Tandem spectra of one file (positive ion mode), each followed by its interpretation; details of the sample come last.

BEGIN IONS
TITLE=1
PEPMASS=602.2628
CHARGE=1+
116.0708 22 C5H10NO2+
167.0821 17 C8H11N2O2+
215.0833 8
217.1332 100 C13H17N2O+
218.1362 19
229.1532 9 C11H21N2O3+
245.1274 40
263.1382 11
340.1310 30
360.1882 19
END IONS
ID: C29H40N5O7S+; most likely C29H39N5O7S as [M+H]+. No structure assigned. Confidence 0.96. Retention 4.0 min.
Chance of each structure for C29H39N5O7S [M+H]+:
  CSCCC(NC(=O)C1CCC(=O)N1)C(=O)N1CCCC1C(=O)NC(Cc1ccccc1)C(=O)N1CCCC1C(=O)O (in silico) (0.22)
  other (0.78)

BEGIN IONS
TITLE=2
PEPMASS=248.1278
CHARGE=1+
103.0542 49 C8H7+
107.0510 20 C7H7O+
110.0611 35 C6H8NO+
120.0809 58 C8H10N+
128.0609 26
160.1118 100 C11H14N+ (C3H4O3 lost)
161.1128 18
184.1125 44 C13H14N+ (CH2O2 + H2O lost)
202.1204 54 C13H16NO+ (CH2O2 lost)
206.1150 18
END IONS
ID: C14H18NO3+; most likely C14H17NO3 as [M+H]+. No structure assigned. Confidence 0.94. Retention 4.4 min.

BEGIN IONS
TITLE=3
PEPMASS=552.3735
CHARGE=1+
136.0763 5 C8H10NO+
183.1491 41 C10H19N2O+
184.1517 5
211.1440 56 C11H19N2O2+
212.1472 6
229.1545 100 C11H21N2O3+
230.1571 12
231.0965 6 C9H15N2O5+
324.2274 11
552.3724 13 precursor
END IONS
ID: C28H50N5O6+; most likely C28H49N5O6 as [M+H]+. No structure assigned. Confidence 0.96. Retention 4.0 min.
Chance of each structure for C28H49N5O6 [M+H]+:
  CC(C)CC(N)C(=O)N1CCCC1C(=O)NC(CC(C)C)C(=O)N1CCCC1C(=O)NC(CC(C)C)C(=O)O (0.33)
  CCC(C)C(N)C(=O)N1CCCC1C(=O)NC(C(=O)N1CCCC1C(=O)NC(C(=O)O)C(C)CC)C(C)CC (in silico) (0.10)
  other (0.57)

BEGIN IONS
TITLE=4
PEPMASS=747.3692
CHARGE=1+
116.0706 6 C5H10NO2+
233.1288 100 C13H17N2O2+
234.1316 14
261.1233 45 C14H17N2O3+
262.1253 6
279.1341 9
372.1908 7
376.1861 26
377.1884 6
469.2433 13
END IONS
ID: C39H51N6O9+; most likely C39H50N6O9 as [M+H]+. No structure assigned. Class: Polypeptides. Confidence 0.96. Retention 4.3 min.

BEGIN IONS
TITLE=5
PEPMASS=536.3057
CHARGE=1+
126.0555 5 C6H8NO2+
183.1124 6 C9H15N2O2+
183.1491 3
195.1126 5 C10H15N2O2+
229.1546 100 C11H21N2O3+
230.1575 12
308.1589 4
326.2065 77
327.2099 16
328.2133 2
END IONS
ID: C26H42N5O7+; most likely C26H41N5O7 as [M+H]+. No structure assigned. Confidence 1.00. Retention 4.0 min.
Chance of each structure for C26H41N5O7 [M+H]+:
  CCC(C)C(NC(=O)C1CCCN1C(=O)C1CCCN1C(=O)C(NC(=O)C1CCC(=O)N1)C(C)C)C(=O)O (in silico) (0.10)
  CC(C)CC(NC(=O)C1CCCN1C(=O)C1CCCN1C(=O)C(NC(=O)C1CCC(=O)N1)C(C)C)C(=O)O (in silico) (0.06)
  other (0.84)

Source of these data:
Source given for the study: environmental samples
Instrument: maXis
Preparation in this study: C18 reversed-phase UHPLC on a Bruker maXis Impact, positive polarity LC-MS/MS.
Material: bacterial isolate
Setting: cave
Dataset: Cave Bacteria Metabolic Profiling
